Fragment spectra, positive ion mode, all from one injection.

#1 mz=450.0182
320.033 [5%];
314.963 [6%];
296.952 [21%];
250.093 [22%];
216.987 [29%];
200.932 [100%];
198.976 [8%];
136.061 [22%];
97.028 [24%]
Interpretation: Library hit: Adenosine 5'-diphosphate; C10H15N5O10P2; [M+Na]+; Nc1ncnc2c1ncn2C1OC(COP(=O)(O)OP(=O)(O)O)C(O)C1O. Observed at 0.3 min.
Peaks: m/z 216.987 C5H7NaO6P+; m/z 198.976 C5H5NaO5P+; m/z 136.061 C5H6N5+ protonated adenine; m/z 97.028 C5H5O2+

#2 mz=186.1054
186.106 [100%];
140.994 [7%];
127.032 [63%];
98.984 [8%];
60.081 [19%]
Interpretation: The ion is C8H16N3S+. May be an in-source fragment. Confidence 1.00. Observed at 0.3 min.
Peaks: m/z 186.106 C8H16N3S+ precursor; m/z 127.032 C5H7N2S+ (loss of C3H9N); m/z 60.081 C3H10N+ (loss of C5H6N2S)

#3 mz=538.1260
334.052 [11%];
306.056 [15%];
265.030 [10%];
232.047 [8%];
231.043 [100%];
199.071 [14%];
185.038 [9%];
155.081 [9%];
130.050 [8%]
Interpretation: C18H28N5O10S2+; most likely C18H27N5O10S2 as [M+H]+. No structure assigned. Confidence 0.90. Observed at 0.4 min.
Peaks: m/z 199.071 C8H11N2O4+; m/z 155.081 C7H11N2O2+; m/z 130.050 C5H8NO3+

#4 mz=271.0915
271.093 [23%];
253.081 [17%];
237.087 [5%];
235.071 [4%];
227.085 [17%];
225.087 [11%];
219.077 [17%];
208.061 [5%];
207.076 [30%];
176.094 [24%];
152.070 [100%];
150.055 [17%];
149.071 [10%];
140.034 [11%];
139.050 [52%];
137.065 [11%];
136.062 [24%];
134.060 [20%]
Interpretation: Tentative composition C11H15N2O6+. Confidence 0.69. Observed at 0.4 min.
Chance of each structure for C11H14N2O6 [M+H]+: 1 Beta-ribofuranosylpyridin-4-one 3-carboxamide, NC(=O)c1cn(C2OC(CO)C(O)C2O)ccc1=O, p=0.07; O=C(NC1OC(CO)C(O)C1O)c1ncccc1O (in silico), p=0.04; Clitidine, N=c1ccn(C2OC(CO)C(O)C2O)cc1C(=O)O, p=0.03; something else, p=0.86
Peaks: m/z 271.093 C11H15N2O6+ precursor; m/z 253.081 C11H13N2O5+ (loss of H2O); m/z 235.071 C11H11N2O4+ (loss of 2 H2O); m/z 225.087 C10H13N2O4+ (loss of CH2O2); m/z 207.076 C10H11N2O3+ (loss of CH2O2 + H2O); m/z 176.094 C10H12N2O+•; m/z 152.070 C8H10NO2+ (loss of C3H5NO4); m/z 150.055 C8H8NO2+ (loss of C3H7NO4); m/z 149.071 C8H9N2O+ (loss of C3H6O5); m/z 140.034 C6H6NO3+ (loss of C5H9NO3); m/z 139.050 C6H7N2O2+ (loss of C5H8O4); m/z 134.060 C8H8NO+ (loss of C3H7NO5)

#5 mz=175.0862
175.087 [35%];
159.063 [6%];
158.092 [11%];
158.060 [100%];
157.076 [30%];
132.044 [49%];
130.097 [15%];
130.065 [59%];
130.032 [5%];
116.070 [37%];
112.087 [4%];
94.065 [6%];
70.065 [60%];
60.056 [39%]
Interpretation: The ion is C10H11N2O+. May be an in-source fragment. Confidence 0.99. Observed at 0.4 min.
Peaks: m/z 175.087 C10H11N2O+ precursor; m/z 158.060 C10H8NO+ (loss of NH3); m/z 157.076 C10H9N2+ (loss of H2O); m/z 132.044 C8H6NO+ (loss of C2H5N); m/z 130.065 C9H8N+ (loss of CH3NO); m/z 94.065 C6H8N+ (loss of C4H3NO); m/z 70.065 C4H8N+ (loss of C6H3NO)

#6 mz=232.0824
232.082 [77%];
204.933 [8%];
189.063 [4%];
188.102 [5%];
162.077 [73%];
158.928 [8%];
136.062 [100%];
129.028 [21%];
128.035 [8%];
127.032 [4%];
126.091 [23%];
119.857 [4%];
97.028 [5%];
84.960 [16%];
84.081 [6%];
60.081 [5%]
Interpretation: The ion is C10H10N5O2+. Another ion of the same compound would help confirm this. Confidence 0.95. Observed at 0.5 min.
Peaks: m/z 232.082 C10H10N5O2+ precursor; m/z 162.077 C7H8N5+ (loss of C3H2O2); m/z 136.062 C5H6N5+ (loss of C5H4O2); m/z 97.028 C5H5O2+ (loss of C5H5N5)

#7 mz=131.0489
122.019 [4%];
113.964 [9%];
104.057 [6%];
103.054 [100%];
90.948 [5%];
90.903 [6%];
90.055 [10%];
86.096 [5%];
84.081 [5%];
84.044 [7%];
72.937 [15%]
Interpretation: The ion is C9H7O+. Confidence 1.00. Observed at 0.5 min.
Chance of each structure for C9H8O2 [M+H-H2O]+: Cinnamic acid, O=C(O)C=Cc1ccccc1, p=0.14; something else, p=0.86
Peaks: m/z 103.054 C8H7+ (loss of CO)

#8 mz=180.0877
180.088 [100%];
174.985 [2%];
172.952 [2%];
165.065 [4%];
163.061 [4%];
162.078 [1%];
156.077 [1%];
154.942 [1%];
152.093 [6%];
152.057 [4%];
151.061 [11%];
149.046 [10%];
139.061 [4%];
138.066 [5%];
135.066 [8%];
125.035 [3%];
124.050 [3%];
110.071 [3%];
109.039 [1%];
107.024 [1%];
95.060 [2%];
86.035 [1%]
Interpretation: The ion is C7H10N5O+. Confidence 0.99. Observed at 0.5 min.
Peaks: m/z 180.088 C7H10N5O+ precursor; m/z 165.065 C6H7N5O+•; m/z 163.061 C7H7N4O+ (loss of NH3); m/z 162.078 C7H8N5+ (loss of H2O); m/z 152.093 C6H10N5+ (loss of CO); m/z 152.057 C5H6N5O+ (loss of C2H4); m/z 151.061 C6H7N4O+ (loss of CH3N); m/z 149.046 C6H5N4O+ (loss of CH5N); m/z 139.061 C5H7N4O+ (loss of C2H3N); m/z 138.066 C6H8N3O+ (loss of CH2N2); m/z 135.066 C6H7N4+ (loss of CH3NO); m/z 124.050 C5H6N3O+ (loss of C2H4N2); m/z 110.071 C5H8N3+ (loss of C2H2N2O); m/z 109.039 C5H5N2O+ (loss of C2H5N3); m/z 107.024 C5H3N2O+ (loss of C2H7N3); m/z 95.060 C5H7N2+ (loss of C2H3N3O)

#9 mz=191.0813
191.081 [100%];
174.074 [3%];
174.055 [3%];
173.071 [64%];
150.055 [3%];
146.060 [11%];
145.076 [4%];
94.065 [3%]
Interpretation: The ion is C10H11N2O2+. Confidence 1.00. Observed at 0.5 min.
Chance of each structure for C10H12N2O3 [M+H-H2O]+: Kynurenine, Nc1ccccc1C(=O)CC(N)C(=O)O, p=0.17; something else, p=0.83
Peaks: m/z 191.081 C10H11N2O2+ precursor; m/z 174.055 C10H8NO2+ (loss of NH3); m/z 173.071 C10H9N2O+ (loss of H2O); m/z 150.055 C8H8NO2+ (loss of C2H3N); m/z 146.060 C9H8NO+ (loss of CH3NO); m/z 145.076 C9H9N2+ (loss of CH2O2); m/z 94.065 C6H8N+ (loss of C4H3NO2)

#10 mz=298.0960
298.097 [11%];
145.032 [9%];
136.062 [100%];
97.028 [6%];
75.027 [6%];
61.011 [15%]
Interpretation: 5'-methylthioadenosine, C11H15N5O3S, [M+H]+, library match (level 2). SMILES OC1C(O)C(CSC)OC1n1cnc2c(N)ncnc21. Observed at 0.9 min.
Peaks: m/z 298.097 C11H16N5O3S+ precursor; m/z 145.032 C6H9O2S+ (loss of C5H7N5O); m/z 136.062 C5H6N5+ protonated adenine; m/z 97.028 C5H5O2+; m/z 75.027 C3H7S+; m/z 61.011 C2H5S+

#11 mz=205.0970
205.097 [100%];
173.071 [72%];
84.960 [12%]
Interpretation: C11H13N2O2+; most likely C11H12N2O2 as [M+H]+. No structure assigned. Confidence 0.90. Observed at 1.3 min.
Chance of each structure for C11H12N2O2 [M+H]+: 2-(dimethoxymethyl)-1,8-naphthyridine, COC(OC)c1ccc2cccnc2n1, p=0.11; 2-(dimethoxymethyl)-1,6-naphthyridine, COC(OC)c1ccc2cnccc2n1, p=0.03; something else, p=0.86
Peaks: m/z 205.097 C11H13N2O2+ precursor; m/z 173.071 C10H9N2O+ (loss of CH4O)

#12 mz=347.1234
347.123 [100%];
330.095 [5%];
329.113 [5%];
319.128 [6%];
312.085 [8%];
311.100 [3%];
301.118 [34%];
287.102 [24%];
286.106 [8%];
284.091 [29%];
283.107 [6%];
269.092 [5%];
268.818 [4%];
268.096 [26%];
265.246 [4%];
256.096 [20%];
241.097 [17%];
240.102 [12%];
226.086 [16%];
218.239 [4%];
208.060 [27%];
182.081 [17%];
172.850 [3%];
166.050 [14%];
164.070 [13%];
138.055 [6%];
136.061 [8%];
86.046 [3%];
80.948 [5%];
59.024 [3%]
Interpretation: C17H19N2O6+; most likely C17H18N2O6 as [M+H]+. No structure assigned. Confidence 0.77. Observed at 2.5 min.
Peaks: m/z 347.123 C17H19N2O6+ precursor; m/z 329.113 C17H17N2O5+ (loss of H2O); m/z 319.128 C16H19N2O5+ (loss of CO); m/z 312.085 C17H14NO5+ (loss of H2O + NH3); m/z 301.118 C16H17N2O4+ (loss of CH2O2); m/z 287.102 C15H15N2O4+ (loss of C2H4O2); m/z 286.106 C16H16NO4+ (loss of CH3NO2); m/z 284.091 C16H14NO4+ (loss of CH5NO2); m/z 283.107 C16H15N2O3+ (loss of CH2O2 + H2O); m/z 269.092 C15H13N2O3+ (loss of C2H6O3); m/z 268.096 C16H14NO3+ (loss of CH5NO3); m/z 256.096 C15H14NO3+ (loss of C2H5NO3); m/z 241.097 C14H13N2O2+ (loss of C3H6O4); m/z 240.102 C15H14NO2+ (loss of C2H5NO4); m/z 226.086 C14H12NO2+ (loss of C3H7NO4); m/z 208.060 C10H10NO4+ (loss of C7H9NO2); m/z 182.081 C9H12NO3+ (loss of C8H7NO3); m/z 166.050 C8H8NO3+ (loss of C9H11NO3); m/z 164.070 C9H10NO2+ (loss of C8H9NO4); m/z 138.055 C7H8NO2+; m/z 136.061 C4H10NO4+

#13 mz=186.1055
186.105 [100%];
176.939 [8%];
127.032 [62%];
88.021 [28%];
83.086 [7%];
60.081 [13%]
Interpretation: The ion is C8H16N3S+. May be an in-source fragment. Confidence 0.98. Observed at 2.5 min.
Peaks: m/z 186.105 C8H16N3S+ precursor; m/z 127.032 C5H7N2S+ (loss of C3H9N); m/z 88.021 C3H6NS+ (loss of C5H10N2); m/z 83.086 C6H11+ (loss of C2H5N3S); m/z 60.081 C3H10N+ (loss of C5H6N2S)

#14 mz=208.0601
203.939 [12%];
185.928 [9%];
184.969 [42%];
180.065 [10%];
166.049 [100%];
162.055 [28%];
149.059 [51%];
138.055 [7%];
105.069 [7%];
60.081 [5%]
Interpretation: The ion is C10H10NO4+. Confidence 0.99. Observed at 2.6 min.
Peaks: m/z 180.065 C9H10NO3+ (loss of CO); m/z 166.049 C8H8NO3+ (loss of C2H2O); m/z 162.055 C9H8NO2+ (loss of CH2O2); m/z 149.059 C9H9O2+ (loss of CHNO2); m/z 138.055 C7H8NO2+ (loss of C3H2O2); m/z 105.069 C8H9+ (loss of C2HNO4)

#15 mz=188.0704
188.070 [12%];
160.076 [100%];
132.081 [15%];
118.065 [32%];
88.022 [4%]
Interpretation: The ion is C11H10NO2+. Confidence 1.00. Observed at 2.8 min.
Peaks: m/z 188.070 C11H10NO2+ precursor; m/z 160.076 C10H10NO+ (loss of CO); m/z 132.081 C9H10N+ (loss of C2O2); m/z 118.065 C8H8N+ (loss of C3H2O2)

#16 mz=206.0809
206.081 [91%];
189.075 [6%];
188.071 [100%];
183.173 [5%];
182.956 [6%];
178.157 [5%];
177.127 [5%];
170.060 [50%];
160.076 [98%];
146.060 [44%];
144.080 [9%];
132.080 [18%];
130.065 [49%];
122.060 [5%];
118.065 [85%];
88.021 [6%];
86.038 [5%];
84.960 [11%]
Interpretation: [M+H]+ of Indolelactic acid (C11H11NO3); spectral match. O=C(O)C(O)Cc1c[nH]c2ccccc12. Observed at 2.8 min.
Peaks: m/z 206.081 C11H12NO3+ precursor; m/z 188.071 C11H10NO2+ (loss of H2O); m/z 170.060 C11H8NO+ (loss of 2 H2O); m/z 160.076 C10H10NO+ (loss of CH2O2); m/z 146.060 C9H8NO+ (loss of C2H4O2); m/z 144.080 C10H10N+ (loss of CH2O3); m/z 132.080 C9H10N+ (piece *Cc1c[nH]c2ccccc12); m/z 130.065 C9H8N+ indolylmethyl (quinolinium); m/z 118.065 C8H8N+ (piece *c1c[nH]c2ccccc12)

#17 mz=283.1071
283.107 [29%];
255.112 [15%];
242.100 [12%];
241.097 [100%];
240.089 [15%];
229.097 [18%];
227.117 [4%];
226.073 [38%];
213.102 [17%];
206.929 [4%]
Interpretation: Tentative composition C16H15N2O3+. Another ion of the same compound would help confirm this. Confidence 0.89. Observed at 3.5 min.
Peaks: m/z 283.107 C16H15N2O3+ precursor; m/z 255.112 C15H15N2O2+ (loss of CO); m/z 241.097 C14H13N2O2+ (loss of C2H2O); m/z 240.089 C14H12N2O2+•; m/z 229.097 C13H13N2O2+ (loss of C3H2O); m/z 227.117 C14H15N2O+ (loss of C2O2); m/z 226.073 C13H10N2O2+•; m/z 213.102 C13H13N2O+ (loss of C3H2O2)

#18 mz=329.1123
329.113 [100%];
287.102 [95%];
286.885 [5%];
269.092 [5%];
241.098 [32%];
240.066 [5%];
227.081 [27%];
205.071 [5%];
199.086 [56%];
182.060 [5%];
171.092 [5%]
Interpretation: Tentative composition C17H17N2O5+. Confidence 0.70. Observed at 4.0 min.
Peaks: m/z 329.113 C17H17N2O5+ precursor; m/z 287.102 C15H15N2O4+ (loss of C2H2O); m/z 269.092 C15H13N2O3+ (loss of C2H4O2); m/z 241.098 C14H13N2O2+ (loss of C3H4O3); m/z 240.066 C14H10NO3+ (loss of C3H7NO2); m/z 227.081 C13H11N2O2+ (loss of C4H6O3); m/z 199.086 C12H11N2O+ (loss of C5H6O4); m/z 182.060 C12H8NO+ (loss of C5H9NO4); m/z 171.092 C11H11N2+ (loss of C6H6O5)

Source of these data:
Source: Mus musculus
Acquired on: Q Exactive
Preparation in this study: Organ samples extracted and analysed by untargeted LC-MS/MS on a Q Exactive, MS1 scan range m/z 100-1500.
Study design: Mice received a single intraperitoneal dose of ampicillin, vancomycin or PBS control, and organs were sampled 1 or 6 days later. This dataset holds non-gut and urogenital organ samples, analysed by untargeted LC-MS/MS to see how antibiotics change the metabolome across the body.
Material: blood
Sex: female
Data set: ABX 3D Mouse Plates 22-28
